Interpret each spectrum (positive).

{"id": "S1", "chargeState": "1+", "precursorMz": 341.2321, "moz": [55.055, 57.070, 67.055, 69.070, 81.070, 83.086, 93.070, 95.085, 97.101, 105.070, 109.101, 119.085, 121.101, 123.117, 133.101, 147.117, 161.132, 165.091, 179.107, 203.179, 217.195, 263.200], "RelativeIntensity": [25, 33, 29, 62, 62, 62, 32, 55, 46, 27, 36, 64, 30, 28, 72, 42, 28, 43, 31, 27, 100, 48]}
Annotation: Assigned ions: 217.195 C16H25+, 133.101 C10H13+, 119.085 C9H11+, 83.086 C6H11+. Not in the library, but it fragments like Acaranoic acid (CCCCCCCCCCC1CC(C(=O)O)C(C)C(=O)O1) offset by +42.0106 = +C2H2O. So [M+H]+ of C19H32O5. Likely change: an acetyl group added. The scaffold is a hypothesis. tR 4.7 min.

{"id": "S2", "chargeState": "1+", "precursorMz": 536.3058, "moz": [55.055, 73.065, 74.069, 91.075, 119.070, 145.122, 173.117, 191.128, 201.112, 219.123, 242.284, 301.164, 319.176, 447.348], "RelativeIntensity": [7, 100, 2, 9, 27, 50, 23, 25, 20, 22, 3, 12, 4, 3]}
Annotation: Ion C25H46NO11+, likely [M+NH4]+ of C25H42O11; structure open. Class: Carboxylic acids and derivatives. Another ion of the same compound would help confirm this. tR 4.5 min.

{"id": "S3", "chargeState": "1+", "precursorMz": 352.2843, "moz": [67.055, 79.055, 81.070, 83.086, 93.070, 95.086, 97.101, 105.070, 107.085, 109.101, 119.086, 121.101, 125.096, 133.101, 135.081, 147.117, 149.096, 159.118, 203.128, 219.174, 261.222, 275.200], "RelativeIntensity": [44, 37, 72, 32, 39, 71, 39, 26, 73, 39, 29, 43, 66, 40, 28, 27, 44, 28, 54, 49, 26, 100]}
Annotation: Assigned ions: 275.200 C18H27O2+, 107.085 C8H11+, 95.086 C7H11+, 81.070 C6H9+. The ion is C21H38NO3+. tR 4.9 min.

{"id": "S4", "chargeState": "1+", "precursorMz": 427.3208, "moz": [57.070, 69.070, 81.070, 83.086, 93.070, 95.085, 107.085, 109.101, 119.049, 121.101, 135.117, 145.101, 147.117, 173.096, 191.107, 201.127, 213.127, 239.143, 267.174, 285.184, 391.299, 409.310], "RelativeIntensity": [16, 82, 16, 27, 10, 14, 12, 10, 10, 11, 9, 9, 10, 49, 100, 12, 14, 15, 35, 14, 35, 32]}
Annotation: Fragments: 191.107 C12H15O2+, 69.070 C5H9+. The ion is C28H43O3+. tR 5.0 min.

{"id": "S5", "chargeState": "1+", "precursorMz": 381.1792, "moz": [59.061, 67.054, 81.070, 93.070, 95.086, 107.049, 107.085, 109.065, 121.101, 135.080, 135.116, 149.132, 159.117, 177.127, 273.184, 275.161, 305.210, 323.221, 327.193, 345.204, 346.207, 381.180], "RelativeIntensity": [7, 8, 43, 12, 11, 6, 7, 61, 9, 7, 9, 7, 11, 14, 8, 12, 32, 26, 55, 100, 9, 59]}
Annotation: Fragments: 345.204 C19H30NaO4+, 109.065 C7H9O+. Ion C19H31ClNaO4+, likely [M+Na]+ of C19H31ClO4; structure open. tR 4.5 min.

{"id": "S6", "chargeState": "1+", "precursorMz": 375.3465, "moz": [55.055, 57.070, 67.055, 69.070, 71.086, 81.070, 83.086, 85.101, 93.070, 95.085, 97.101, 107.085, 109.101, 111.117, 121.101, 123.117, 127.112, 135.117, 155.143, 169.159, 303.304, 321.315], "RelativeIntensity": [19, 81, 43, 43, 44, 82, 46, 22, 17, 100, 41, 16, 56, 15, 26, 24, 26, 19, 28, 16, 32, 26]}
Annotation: Main product ions: 95.085 C7H11+, 81.070 C6H9+, 57.070 C4H9+. Level 3: related to MG 18:0, with +CH4 (+16.0313 Da). So [M+H]+ of C22H46O4. The scaffold is a hypothesis. tR 4.6 min.

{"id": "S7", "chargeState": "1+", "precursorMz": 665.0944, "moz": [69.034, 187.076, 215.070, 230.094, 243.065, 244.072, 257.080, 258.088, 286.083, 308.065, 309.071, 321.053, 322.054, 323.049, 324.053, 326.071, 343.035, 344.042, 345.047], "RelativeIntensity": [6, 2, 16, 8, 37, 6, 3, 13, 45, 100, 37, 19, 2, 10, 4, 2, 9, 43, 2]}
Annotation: Not annotated. tR 4.6 min.

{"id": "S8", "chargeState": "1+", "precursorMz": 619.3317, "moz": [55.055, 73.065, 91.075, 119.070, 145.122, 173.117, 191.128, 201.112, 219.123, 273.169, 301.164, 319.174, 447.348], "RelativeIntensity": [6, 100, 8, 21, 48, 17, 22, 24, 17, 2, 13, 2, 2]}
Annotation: The ion is C30H51O13+. Another ion of the same compound would help confirm this. tR 4.9 min.

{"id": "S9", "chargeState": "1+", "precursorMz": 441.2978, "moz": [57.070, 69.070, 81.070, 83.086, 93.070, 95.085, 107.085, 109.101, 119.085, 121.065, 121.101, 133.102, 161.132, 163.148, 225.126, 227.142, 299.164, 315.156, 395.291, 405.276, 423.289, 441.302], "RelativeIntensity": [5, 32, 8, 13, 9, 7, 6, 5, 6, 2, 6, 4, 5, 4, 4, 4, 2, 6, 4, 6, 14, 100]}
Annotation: The ion is C28H41O4+. tR 5.0 min.

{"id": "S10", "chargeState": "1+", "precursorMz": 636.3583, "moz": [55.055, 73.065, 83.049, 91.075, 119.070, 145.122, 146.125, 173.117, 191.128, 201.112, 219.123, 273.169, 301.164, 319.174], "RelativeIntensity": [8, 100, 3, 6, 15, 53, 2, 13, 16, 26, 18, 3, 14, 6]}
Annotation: Fragments: 201.112 C10H17O4+, 145.122 C8H17O2+, 73.065 C4H9O+. Ion C30H54NO13+, likely [M+NH4]+ of C30H50O13; structure open. tR 4.9 min.

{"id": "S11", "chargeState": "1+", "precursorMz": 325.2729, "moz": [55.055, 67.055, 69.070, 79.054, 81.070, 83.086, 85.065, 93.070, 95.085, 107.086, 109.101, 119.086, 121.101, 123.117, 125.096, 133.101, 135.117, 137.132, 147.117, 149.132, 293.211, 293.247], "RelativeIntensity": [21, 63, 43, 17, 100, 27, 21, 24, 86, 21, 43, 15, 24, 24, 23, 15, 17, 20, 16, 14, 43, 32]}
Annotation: Fragments: 95.085 C7H11+, 81.070 C6H9+. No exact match. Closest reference: FA 20:3 ([M+H]+ 307.2632), shifted by +18.0106 (+H2O). Ion formula C20H37O3+. Suggests water added: a hydrated form, or a less dehydrated ion of the same compound. Treat the relationship as a lead only. tR 4.7 min.

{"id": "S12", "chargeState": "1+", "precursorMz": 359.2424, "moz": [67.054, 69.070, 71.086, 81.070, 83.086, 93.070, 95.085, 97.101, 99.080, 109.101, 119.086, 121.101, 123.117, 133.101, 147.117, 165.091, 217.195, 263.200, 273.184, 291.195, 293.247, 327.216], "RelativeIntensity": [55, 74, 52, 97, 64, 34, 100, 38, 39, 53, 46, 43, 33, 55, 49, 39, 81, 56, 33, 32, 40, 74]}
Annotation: Main product ions: 95.085 C7H11+, 81.070 C6H9+. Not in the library, but it fragments like Isorangiformic acid (CCCCCCCCCCCCCCC(C(=O)O)C(CC(=O)O)C(=O)OC) offset by -28.0313 = -C2H4. So [M+H]+ of C19H34O6. Suggests C2H4 fewer (chain two carbons shorter). The formula is firmer than the structure. tR 4.7 min.

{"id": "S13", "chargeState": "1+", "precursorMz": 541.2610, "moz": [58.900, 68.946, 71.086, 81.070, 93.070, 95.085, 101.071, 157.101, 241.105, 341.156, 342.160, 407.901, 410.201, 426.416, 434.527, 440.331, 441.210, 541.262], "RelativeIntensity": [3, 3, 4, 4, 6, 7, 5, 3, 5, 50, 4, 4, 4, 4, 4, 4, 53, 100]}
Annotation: Main product ions: 341.156 C15H26NaO7+, 241.105 C10H18NaO5+, 95.085 C7H11+, 93.070 C7H9+. Ion C25H42NaO11+, likely [M+Na]+ of C25H42O11; structure open. Class: Carboxylic acids and derivatives. tR 4.6 min.
Possible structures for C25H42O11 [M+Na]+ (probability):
CC(C)C(O)C(=O)OC(C(=O)OC(C(=O)OC(C(=O)OC(C(=O)O)C(C)C)C(C)C)C(C)C)C(C)C (in silico) (0.14)
not listed (0.86)

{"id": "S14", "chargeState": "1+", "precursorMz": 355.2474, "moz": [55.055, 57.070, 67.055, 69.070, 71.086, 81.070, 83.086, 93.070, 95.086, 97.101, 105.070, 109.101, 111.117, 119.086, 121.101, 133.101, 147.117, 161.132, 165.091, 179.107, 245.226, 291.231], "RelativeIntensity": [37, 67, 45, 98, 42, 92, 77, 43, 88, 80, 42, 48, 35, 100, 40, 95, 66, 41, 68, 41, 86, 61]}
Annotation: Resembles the [M+H]+ spectrum of Nephromopsic acid (CCCCCCCCCCCCCC1OC(=O)C(C)C1C(=O)O, m/z 327.2530); the precursor differs by +CO. So [M+H]+ of C20H34O5. The link is tentative. tR 4.7 min.

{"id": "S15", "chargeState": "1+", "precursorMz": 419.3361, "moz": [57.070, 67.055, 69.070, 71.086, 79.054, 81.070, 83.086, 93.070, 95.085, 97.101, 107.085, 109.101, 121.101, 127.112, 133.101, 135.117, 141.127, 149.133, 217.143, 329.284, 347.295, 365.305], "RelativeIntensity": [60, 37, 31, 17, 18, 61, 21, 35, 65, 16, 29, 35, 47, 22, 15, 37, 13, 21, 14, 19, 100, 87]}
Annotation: Ion C23H47O6+, likely [M+H]+ of C23H46O6; structure open. Class: Fatty Acyls. tR 4.8 min.
Possible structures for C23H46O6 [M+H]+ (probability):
9,10,12,13-tetrahydroxytricosanoic acid, CCCCCCCCCCC(O)C(O)CC(O)C(O)CCCCCCCC(=O)O (0.11)
CCCCCCCC(O)C(O)CCC(O)C(O)CCCCCCCCCC(=O)O (in silico) (0.07)
not listed (0.82)

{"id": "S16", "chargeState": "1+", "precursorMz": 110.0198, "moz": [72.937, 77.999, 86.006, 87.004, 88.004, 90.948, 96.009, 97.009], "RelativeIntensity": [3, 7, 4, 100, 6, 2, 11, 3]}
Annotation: Unassigned. tR 4.7 min.

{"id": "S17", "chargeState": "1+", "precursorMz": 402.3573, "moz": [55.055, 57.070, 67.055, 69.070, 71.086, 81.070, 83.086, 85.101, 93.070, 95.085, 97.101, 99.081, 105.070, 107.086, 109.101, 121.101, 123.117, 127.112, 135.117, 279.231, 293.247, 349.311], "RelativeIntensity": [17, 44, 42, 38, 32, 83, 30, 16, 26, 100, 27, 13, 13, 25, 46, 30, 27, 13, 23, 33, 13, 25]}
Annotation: Main product ions: 95.085 C7H11+, 81.070 C6H9+. Level 4: C23H44O4 | [M+NH4]+. tR 5.0 min.

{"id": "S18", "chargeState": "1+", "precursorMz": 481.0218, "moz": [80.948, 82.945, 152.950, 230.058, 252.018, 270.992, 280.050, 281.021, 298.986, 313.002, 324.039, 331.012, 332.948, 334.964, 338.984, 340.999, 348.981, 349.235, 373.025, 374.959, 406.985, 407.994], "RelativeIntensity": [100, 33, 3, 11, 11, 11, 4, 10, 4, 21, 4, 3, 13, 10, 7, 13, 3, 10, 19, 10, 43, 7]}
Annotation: Not annotated. tR 4.6 min.

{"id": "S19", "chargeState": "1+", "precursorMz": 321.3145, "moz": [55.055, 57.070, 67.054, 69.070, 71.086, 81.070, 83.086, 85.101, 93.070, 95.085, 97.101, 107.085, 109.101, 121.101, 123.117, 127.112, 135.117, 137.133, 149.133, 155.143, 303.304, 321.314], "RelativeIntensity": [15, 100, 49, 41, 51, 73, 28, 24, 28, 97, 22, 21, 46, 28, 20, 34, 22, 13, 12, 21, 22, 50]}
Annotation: Main product ions: 95.085 C7H11+, 57.070 C4H9+. The ion is C22H41O+. tR 4.6 min.

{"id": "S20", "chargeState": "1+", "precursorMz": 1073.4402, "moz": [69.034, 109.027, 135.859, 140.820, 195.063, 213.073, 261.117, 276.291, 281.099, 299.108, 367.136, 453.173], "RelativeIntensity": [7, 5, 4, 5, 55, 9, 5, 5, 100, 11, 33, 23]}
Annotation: Unknown. tR 4.3 min.

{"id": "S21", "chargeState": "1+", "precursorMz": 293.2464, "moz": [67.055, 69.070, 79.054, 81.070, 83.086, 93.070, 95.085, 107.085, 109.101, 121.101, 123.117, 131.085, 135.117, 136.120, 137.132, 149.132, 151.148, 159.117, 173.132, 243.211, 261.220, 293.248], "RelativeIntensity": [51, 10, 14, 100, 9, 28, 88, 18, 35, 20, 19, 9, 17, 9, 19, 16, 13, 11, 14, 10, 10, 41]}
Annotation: Peaks explained: 95.085 C7H11+, 81.070 C6H9+, 67.055 C5H7+. The ion is C19H33O2+. Class: Fatty Acyls. tR 4.7 min.

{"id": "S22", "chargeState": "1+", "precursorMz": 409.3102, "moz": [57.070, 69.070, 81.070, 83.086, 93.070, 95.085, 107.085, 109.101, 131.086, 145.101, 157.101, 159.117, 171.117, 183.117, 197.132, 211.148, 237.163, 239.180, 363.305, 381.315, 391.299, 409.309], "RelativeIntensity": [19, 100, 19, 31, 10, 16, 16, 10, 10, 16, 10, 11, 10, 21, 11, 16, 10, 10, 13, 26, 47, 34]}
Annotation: Main product ions: 391.299 C28H39O+, 83.086 C6H11+, 69.070 C5H9+. Tentative composition C28H41O2+. tR 4.8 min.

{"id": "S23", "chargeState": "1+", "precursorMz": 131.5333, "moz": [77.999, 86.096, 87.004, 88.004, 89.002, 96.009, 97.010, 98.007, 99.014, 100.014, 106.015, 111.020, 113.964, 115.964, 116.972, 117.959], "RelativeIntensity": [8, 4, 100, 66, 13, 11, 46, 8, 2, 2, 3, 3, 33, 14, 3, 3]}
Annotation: No annotation. tR 4.8 min.

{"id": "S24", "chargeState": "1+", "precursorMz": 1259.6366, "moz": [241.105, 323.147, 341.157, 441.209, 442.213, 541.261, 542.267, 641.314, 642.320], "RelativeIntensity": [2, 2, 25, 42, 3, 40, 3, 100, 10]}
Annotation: Not annotated. tR 4.9 min.

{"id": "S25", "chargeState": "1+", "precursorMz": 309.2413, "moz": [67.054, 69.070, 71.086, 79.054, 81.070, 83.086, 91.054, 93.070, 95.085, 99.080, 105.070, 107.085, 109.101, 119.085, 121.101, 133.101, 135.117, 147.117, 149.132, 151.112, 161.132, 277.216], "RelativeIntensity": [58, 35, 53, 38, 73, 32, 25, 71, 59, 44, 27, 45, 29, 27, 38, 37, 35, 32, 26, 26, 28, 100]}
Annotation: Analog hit: FA 18:3;O | [M+H]+ | delta +14.0157 | +CH2. Formula C19H32O3, [M+H]+. Likely change: one more CH2 (methylated form or homolog). The link is tentative. tR 4.5 min.

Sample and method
Source given for the study: environmental samples
MS platform: Q Exactive
Preparation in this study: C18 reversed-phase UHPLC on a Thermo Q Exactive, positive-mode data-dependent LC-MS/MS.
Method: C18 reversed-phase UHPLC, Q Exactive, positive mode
Data set: EMP 500 Metabolomics
Repository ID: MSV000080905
